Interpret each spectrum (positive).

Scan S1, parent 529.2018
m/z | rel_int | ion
85.0290 | 151 | C4H5O2+
116.0708 | 123 | C5H10NO2+
130.0668 | 114 | 
144.0807 | 142 | C10H10N+
146.0602 | 107 | C9H8NO+
156.0808 | 155 | C11H10N+
188.0705 | 397 | C11H10NO2+
202.0863 | 81 | C12H12NO2+
205.0970 | 95 | C11H13N2O2+
229.0971 | 999 | C13H13N2O2+
230.1040 | 162 | C13H14N2O2+•
258.1122 | 94 | C15H16NO3+
276.1228 | 127 | C15H18NO4+
331.1288 | 107 | C17H19N2O5+
332.1190 | 160 | C10H22NO11+
349.1393 | 404 | C17H21N2O6+
350.1426 | 101 | 
511.1920 | 133 | C23H31N2O11+ (loss of H2O)
Interpretation: C23H33N2O12+; most likely C23H32N2O12 as [M+H]+. No structure assigned. tR 1.0 min.

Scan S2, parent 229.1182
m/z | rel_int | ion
84.0450 | 487 | C4H6NO+
85.0483 | 25 | 
86.0970 | 541 | C5H12N+
87.1003 | 31 | 
114.0916 | 37 | 
115.0950 | 38 | 
116.0709 | 999 | C5H10NO2+
117.0743 | 57 | 
118.0865 | 449 | C5H12NO2+
119.0900 | 29 | 
138.0913 | 69 | C8H12NO+ (loss of C2H5NO3)
155.1179 | 60 | C8H15N2O+ (loss of C2H2O3)
183.1128 | 760 | C9H15N2O2+ (loss of CH2O2)
184.1164 | 90 | 
211.1057 | 23 | 
229.1181 | 103 | C10H17N2O4+ (precursor)
Interpretation: Level 3: C10H16N2O4 | [M+H]+ | Pyroglutamylvaline or isomer | CC(C)C(NC(=O)C1CCC(=O)N1)C(=O)O. tR 1.0 min.

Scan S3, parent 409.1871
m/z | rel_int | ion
118.0653 | 24 | 
120.0810 | 48 | C8H10N+
136.0617 | 106 | 
144.0809 | 35 | 
146.0600 | 205 | C9H8NO+
147.0636 | 23 | 
159.0917 | 31 | 
188.0706 | 999 | C11H10NO2+
189.0740 | 156 | 
205.0972 | 300 | C11H13N2O2+
206.1007 | 44 | 
235.1077 | 84 | C12H15N2O3+
298.0967 | 36 | 
Interpretation: Ion formula C22H25N4O4+; adduct and structure open. Likely class: Indoles and derivatives. tR 1.1 min.
Ranked candidates for C11H12N2O2 [2M+H]+: Tryptophan, NC(Cc1c[nH]c2ccccc12)C(=O)O, p=0.30; none of these, p=0.70

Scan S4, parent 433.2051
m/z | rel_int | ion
84.0450 | 23 | 
86.0970 | 119 | C5H12N+
110.0718 | 24 | 
116.0710 | 27 | 
123.0456 | 22 | 
129.1023 | 25 | 
132.1020 | 25 | 
144.0807 | 31 | 
146.0600 | 190 | C9H8NO+
159.0941 | 32 | 
188.0706 | 999 | C11H10NO2+
189.0737 | 125 | 
201.1234 | 36 | 
205.0972 | 292 | C11H13N2O2+
206.1006 | 35 | 
212.0951 | 24 | 
219.1335 | 35 | 
303.0915 | 54 | 
Interpretation: C21H29N4O6+; most likely C21H28N4O6 as [M+H]+. No structure assigned. tR 1.1 min.

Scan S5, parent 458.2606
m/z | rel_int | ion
84.0449 | 112 | C4H6NO+
86.0970 | 402 | C5H12N+
101.0713 | 122 | C4H9N2O+
116.0708 | 605 | C5H10NO2+
129.1025 | 154 | C6H13N2O+
143.1179 | 626 | C7H15N2O+
145.0989 | 119 | 
146.0603 | 218 | C9H8NO+
171.1127 | 740 | C8H15N2O2+
173.0921 | 315 | C7H13N2O3+
188.0705 | 999 | C11H10NO2+
205.0971 | 288 | C11H13N2O2+
217.1181 | 249 | C9H17N2O4+
227.1022 | 142 | C10H15N2O4+
242.1497 | 334 | C11H20N3O3+
270.1447 | 230 | C12H20N3O4+
298.1753 | 102 | C14H24N3O4+
343.1974 | 367 | C15H27N4O5+
Interpretation: C20H36N5O7+; most likely C20H35N5O7 as [M+H]+. No structure assigned. tR 1.1 min.

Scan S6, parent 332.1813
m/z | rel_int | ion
84.0449 | 198 | C4H6NO+
84.0821 | 136 | 
86.0970 | 999 | C5H12N+
102.0553 | 233 | C4H8NO2+
114.0930 | 106 | 
129.1023 | 170 | C6H13N2O+
132.0810 | 92 | C9H10N+
132.1019 | 660 | C6H14NO2+
149.0618 | 103 | 
155.0835 | 327 | 
159.0937 | 217 | 
173.0921 | 361 | C7H13N2O3+
183.0767 | 123 | C8H11N2O3+
187.1077 | 285 | C8H15N2O3+
201.0869 | 283 | C8H13N2O4+
203.1033 | 101 | C8H15N2O4+
203.1389 | 179 | C9H19N2O3+
317.1129 | 168 | 
Interpretation: C14H26N3O6+; most likely C14H25N3O6 as [M+H]+. No structure assigned. tR 1.1 min.

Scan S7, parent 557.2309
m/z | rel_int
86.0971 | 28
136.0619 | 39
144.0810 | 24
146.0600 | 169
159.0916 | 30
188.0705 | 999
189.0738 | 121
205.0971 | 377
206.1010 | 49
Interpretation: Unknown. tR 1.1 min.

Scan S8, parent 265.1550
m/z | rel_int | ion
84.0461 | 24 | 
84.0824 | 46 | 
86.0981 | 88 | 
89.1089 | 90 | 
98.0615 | 22 | 
110.0716 | 36 | 
120.0810 | 117 | C8H10N+
121.0650 | 25 | 
129.1022 | 44 | C6H13N2O+
145.0283 | 194 | C9H5O2+
166.0861 | 154 | C9H12NO2+ (loss of C5H9NO)
177.0546 | 999 | C10H9O3+ feruloyl acylium
178.0582 | 123 | 
193.0169 | 22 | 
207.0654 | 36 | 
221.1286 | 32 | 
248.1263 | 38 | 
249.1228 | 22 | 
Interpretation: [M+H]+ of C14H20N2O3: Feruloylputrescine, COc1cc(C=CC(=O)NCCCCN)ccc1O. tR 1.1 min.
Ranked candidates for C14H20N2O3 [M+H]+: Feruloylputrescine, COc1cc(C=CC(=O)NCCCCN)ccc1O, p=0.93; none of these, p=0.07

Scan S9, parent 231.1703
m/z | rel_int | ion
84.0450 | 78 | C4H6NO+
84.0813 | 172 | C5H10N+
86.0970 | 999 | C5H12N+
87.1003 | 139 | 
97.0663 | 49 | 
99.0454 | 41 | 
115.0405 | 38 | 
116.0708 | 206 | C5H10NO2+
117.0743 | 158 | 
120.0810 | 262 | C8H10N+
129.1022 | 141 | C6H13N2O+
132.1019 | 930 | C6H14NO2+ (loss of C5H9NO)
133.1056 | 70 | 
174.0243 | 40 | 
185.1648 | 271 | C10H21N2O+ (loss of CH2O2)
186.1151 | 50 | 
212.0948 | 40 | 
231.1701 | 949 | C11H23N2O3+ (precursor)
Interpretation: Ion formula C11H23N2O3+; adduct and structure open. Likely class: Carboxylic acids and derivatives. tR 1.1 min.

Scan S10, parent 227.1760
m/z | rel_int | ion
84.0449 | 52 | C4H6NO+
84.0813 | 22 | 
86.0970 | 512 | C5H12N+
95.0496 | 22 | 
99.0445 | 25 | 
105.0702 | 25 | 
109.0651 | 20 | 
114.0916 | 999 | C6H12NO+
115.0950 | 72 | 
116.0708 | 994 | C5H10NO2+
118.0863 | 29 | 
123.0807 | 29 | 
151.0755 | 22 | 
151.1118 | 26 | 
167.0697 | 20 | 
183.1129 | 56 | C9H15N2O2+ (loss of C3H8)
209.1510 | 22 | 
227.1755 | 58 | C12H23N2O2+ (precursor)
Interpretation: Ion formula C12H23N2O2+; adduct and structure open. tR 1.2 min.

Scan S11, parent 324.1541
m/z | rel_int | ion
84.0449 | 167 | C4H6NO+
84.0814 | 94 | C5H10N+
85.0290 | 444 | C4H5O2+
86.0970 | 208 | C5H12N+
97.0289 | 126 | C5H5O2+
110.0728 | 136 | 
116.0708 | 999 | C5H10NO2+
120.0809 | 139 | C8H10N+
127.0390 | 213 | C6H7O3+
129.1022 | 114 | C6H13N2O+
145.0514 | 187 | C9H7NO+•
163.0390 | 154 | C9H7O3+
166.0617 | 79 | C7H8N3O2+
177.0572 | 107 | C13H7N+•
181.0971 | 620 | C9H13N2O2+
182.1007 | 79 | 
209.0918 | 328 | C10H13N2O3+
324.1497 | 139 | 
Interpretation: C15H22N3O5+; most likely C15H21N3O5 as [M+H]+. No structure assigned. tR 1.2 min.
Ranked candidates for C15H21N3O5 [M+H]+: O=C1CCC(C(=O)N2CCCC2C(=O)N2CCCC2C(=O)O)N1 (in silico), p=0.15; none of these, p=0.85

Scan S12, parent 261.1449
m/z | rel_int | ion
84.0450 | 377 | C4H6NO+
86.0606 | 29 | C4H8NO+
86.0969 | 999 | C5H12N+
87.1002 | 63 | 
130.0500 | 176 | C5H8NO3+
132.1020 | 849 | C6H14NO2+
133.1054 | 72 | 
142.0499 | 41 | C6H8NO3+
150.0583 | 35 | 
167.0815 | 41 | 
169.0858 | 27 | C9H13O3+ (loss of C2H8N2O2)
198.1124 | 207 | C10H16NO3+ (loss of CH5NO2)
199.1159 | 28 | 
213.0868 | 28 | 
244.1177 | 175 | C11H18NO5+ (loss of NH3)
245.1219 | 29 | 
261.1442 | 195 | C11H21N2O5+ (precursor)
Interpretation: C11H20N2O5, seen as [M+H]+. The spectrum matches gamma-Glutamylleucine, CC(C)CC(NC(=O)CCC(N)C(=O)O)C(=O)O (MSI level 2). No standard was run, so an isomer is possible. Compound class: Carboxylic acids and derivatives. tR 1.2 min.

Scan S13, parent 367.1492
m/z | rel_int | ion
84.0450 | 270 | C4H6NO+
84.0813 | 265 | C5H10N+
86.0970 | 422 | C5H12N+
110.0716 | 268 | 
120.0810 | 724 | C8H10N+
129.1023 | 407 | C6H13N2O+
136.0758 | 280 | C8H10NO+
144.0826 | 610 | 
146.0601 | 296 | C9H8NO+
159.1128 | 999 | C7H15N2O2+
166.0862 | 474 | C9H12NO2+
187.1076 | 326 | C8H15N2O3+
188.0707 | 878 | C11H10NO2+
217.1008 | 295 | 
229.0972 | 841 | C13H13N2O2+
242.1384 | 343 | C12H20NO4+
332.1187 | 404 | 
349.1398 | 411 | C17H21N2O6+ (loss of H2O)
Interpretation: C17H23N2O7+; most likely C17H22N2O7 as [M+H]+. No structure assigned. tR 1.2 min.
Ranked candidates for C17H22N2O7 [M+H]+: 1-beta-D-Glucopyranosyl-L-tryptophan, NC(Cc1cn(C2OC(CO)C(O)C(O)C2O)c2ccccc12)C(=O)O, p=0.08; Tryptophan 2-C-mannoside, NC(Cc1c(C2OC(CO)C(O)C(O)C2O)[nH]c2ccccc12)C(=O)O, p=0.05; none of these, p=0.87

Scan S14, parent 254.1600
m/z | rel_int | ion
81.0342 | 40 | C5H5O+
85.0290 | 999 | C4H5O2+
86.0323 | 50 | 
87.0446 | 65 | C4H7O2+
89.0602 | 62 | C4H9O2+
91.0395 | 78 | C3H7O3+
97.0289 | 216 | C5H5O2+
99.0444 | 58 | C5H7O2+
109.0288 | 86 | C6H5O2+
111.0444 | 35 | 
120.0810 | 38 | 
127.0391 | 400 | C6H7O3+
133.0861 | 40 | 
145.0495 | 668 | 
146.0528 | 39 | 
163.0601 | 119 | 
176.0704 | 70 | 
239.1489 | 59 | 
Interpretation: C10H24NO6+; most likely C10H20O6 as [M+NH4]+. No structure assigned. tR 1.2 min.
Ranked candidates for C10H20O6 [M+NH4]+: Butyl-a-glucopyranoside, CCCCOC1OC(CO)C(O)C(O)C1O, p=0.10; 2-(hydroxymethyl)-6-(2-methylpropoxy)oxane-3,4,5-triol, CC(C)COC1OC(CO)C(O)C(O)C1O, p=0.05; 2-butan-2-yloxy-6-(hydroxymethyl)oxane-3,4,5-triol, CCC(C)OC1OC(CO)C(O)C(O)C1O, p=0.04; none of these, p=0.81

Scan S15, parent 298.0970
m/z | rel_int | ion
84.0449 | 26 | 
84.0814 | 24 | 
86.0970 | 132 | C5H12N+
87.0446 | 71 | C4H7O2+
88.0397 | 35 | 
97.0288 | 28 | 
110.0715 | 76 | C5H8N3+
116.0709 | 27 | 
136.0618 | 999 | C5H6N5+ protonated adenine
137.0663 | 61 | 
145.0337 | 22 | 
187.1081 | 26 | 
Interpretation: [M+H]+ of C11H15N5O3S: 5'-methylthioadenosine, CSCC1OC(n2cnc3c(N)ncnc32)C(O)C1O. Likely class: 5'-deoxyribonucleosides. tR 1.3 min.
Ranked candidates for C11H15N5O3S [M+H]+: 5'-methylthioadenosine, CSCC1OC(n2cnc3c(N)ncnc32)C(O)C1O, p=0.91; none of these, p=0.09

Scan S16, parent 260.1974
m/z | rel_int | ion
84.0450 | 299 | C4H6NO+
84.0814 | 999 | C5H10N+
86.0970 | 720 | C5H12N+
95.0497 | 190 | C6H7O+
120.0809 | 112 | C8H10N+
129.1024 | 323 | C6H13N2O+
130.0500 | 126 | C5H8NO3+
132.1020 | 500 | C6H14NO2+
147.1128 | 152 | C6H15N2O2+
151.0752 | 65 | 
153.0913 | 100 | C9H13O2+
197.1285 | 265 | C10H17N2O2+ (loss of C2H9NO)
198.1129 | 108 | 
216.1593 | 107 | C11H22NO3+ (loss of CH4N2)
243.1700 | 121 | C12H23N2O3+ (loss of NH3)
244.1174 | 90 | 
245.0960 | 73 | 
260.1973 | 306 | C12H26N3O3+ (precursor)
Interpretation: C12H26N3O3+; most likely C12H25N3O3 as [M+H]+. No structure assigned. Likely class: Carboxylic acids and derivatives. tR 1.3 min.

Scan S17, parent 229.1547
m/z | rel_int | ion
84.0450 | 84 | C4H6NO+
84.0813 | 87 | C5H10N+
85.0402 | 111 | C3H5N2O+
86.0969 | 692 | C5H12N+
107.0857 | 79 | C8H11+
113.0348 | 78 | C4H5N2O2+
113.1076 | 90 | C6H13N2+
116.0708 | 999 | C5H10NO2+
123.0805 | 123 | C8H11O+
125.0962 | 135 | C8H13O+
129.1023 | 89 | C6H13N2O+
141.1021 | 629 | C7H13N2O+ (loss of C4H8O2)
169.0972 | 154 | C8H13N2O2+ (loss of C3H8O)
186.1125 | 156 | C9H16NO3+ (loss of C2H5N)
211.1076 | 703 | 
212.0920 | 93 | 
212.1112 | 83 | 
229.1544 | 176 | C11H21N2O3+ (precursor)
Interpretation: C11H21N2O3+; most likely C11H20N2O3 as [M+H]+. No structure assigned. tR 1.4 min.

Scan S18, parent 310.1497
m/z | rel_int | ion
81.0341 | 118 | C5H5O+
84.0450 | 61 | C4H6NO+
84.0813 | 90 | C5H10N+
85.0289 | 56 | C4H5O2+
86.0970 | 999 | C5H12N+
110.0716 | 67 | 
116.0709 | 49 | C5H10NO2+
120.0824 | 67 | 
124.0395 | 54 | C6H6NO2+
129.1025 | 77 | 
132.1020 | 191 | C6H14NO2+
137.0476 | 80 | 
178.0710 | 304 | C6H12NO5+
246.1337 | 99 | C11H20NO5+ (loss of CH2O2 + H2O)
264.1441 | 456 | C11H22NO6+ (loss of CH2O2)
265.1483 | 84 | 
292.1442 | 77 | 
293.1172 | 75 | 
Interpretation: C12H24NO8+; most likely C12H23NO8 as [M+H]+. No structure assigned. Likely class: Carboxylic acids and derivatives. tR 1.4 min.
Ranked candidates for C12H23NO8 [M+H]+: CCC(C)C(NC(=O)C(O)C(O)C(O)C(O)CO)C(=O)O (in silico), p=0.16; CC(C)CC(NC(=O)C(O)C(O)C(O)C(O)CO)C(=O)O, p=0.12; none of these, p=0.72

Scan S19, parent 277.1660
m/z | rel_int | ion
84.0814 | 39 | 
86.0970 | 44 | 
114.1029 | 342 | C5H12N3+
115.0869 | 60 | C5H11N2O+
115.1061 | 21 | 
119.0495 | 32 | C8H7O+
129.1023 | 31 | 
131.1292 | 70 | C5H15N4+
136.0756 | 31 | 
147.0441 | 999 | C9H7O2+
148.0474 | 115 | 
149.0233 | 32 | 
217.1335 | 92 | C13H17N2O+ (loss of CH4N2O)
218.1177 | 93 | C13H16NO2+ (loss of CH5N3)
235.1444 | 23 | C13H19N2O2+ (loss of CH2N2)
260.1392 | 164 | C14H18N3O2+ (loss of NH3)
261.1428 | 26 | 
277.1658 | 844 | C14H21N4O2+ (precursor)
Interpretation: Formula C14H20N4O2, ion [M+H]+. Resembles Coumaroyl agmatine (NC(N)=NCCCCNC(=O)C=Cc1ccc(O)cc1) but not peak for peak; possibly an isomer. (Cinnamic acids and derivatives). tR 1.4 min.

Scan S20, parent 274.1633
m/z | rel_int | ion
83.0609 | 145 | 
84.0450 | 144 | C4H6NO+
84.0813 | 154 | C5H10N+
86.0970 | 416 | C5H12N+
98.0604 | 134 | C5H8NO+
111.0445 | 129 | C6H7O2+
111.0808 | 219 | C7H11O+
120.0811 | 152 | C8H10N+
129.1025 | 197 | 
130.0502 | 209 | C5H8NO3+
136.0757 | 159 | C8H10NO+
176.0917 | 157 | C7H14NO4+ (loss of C6H10O)
192.1383 | 141 | C12H18NO+ (loss of CH6O4)
214.1439 | 108 | C11H20NO3+ (loss of C2H4O2)
221.0805 | 133 | 
228.1594 | 999 | C12H22NO3+ (loss of CH2O2)
229.1630 | 150 | 
274.1647 | 487 | C13H24NO5+ (precursor)
Interpretation: C13H24NO5+; most likely C13H23NO5 as [M+H]+. No structure assigned. tR 1.4 min.

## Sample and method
Source given for the study: environmental samples
Instrument: Q-Exactive
Preparation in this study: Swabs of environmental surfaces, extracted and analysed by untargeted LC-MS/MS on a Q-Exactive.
Material: environmental swab
Setting: human habitat
Data set: MS Human Habitat Group 2
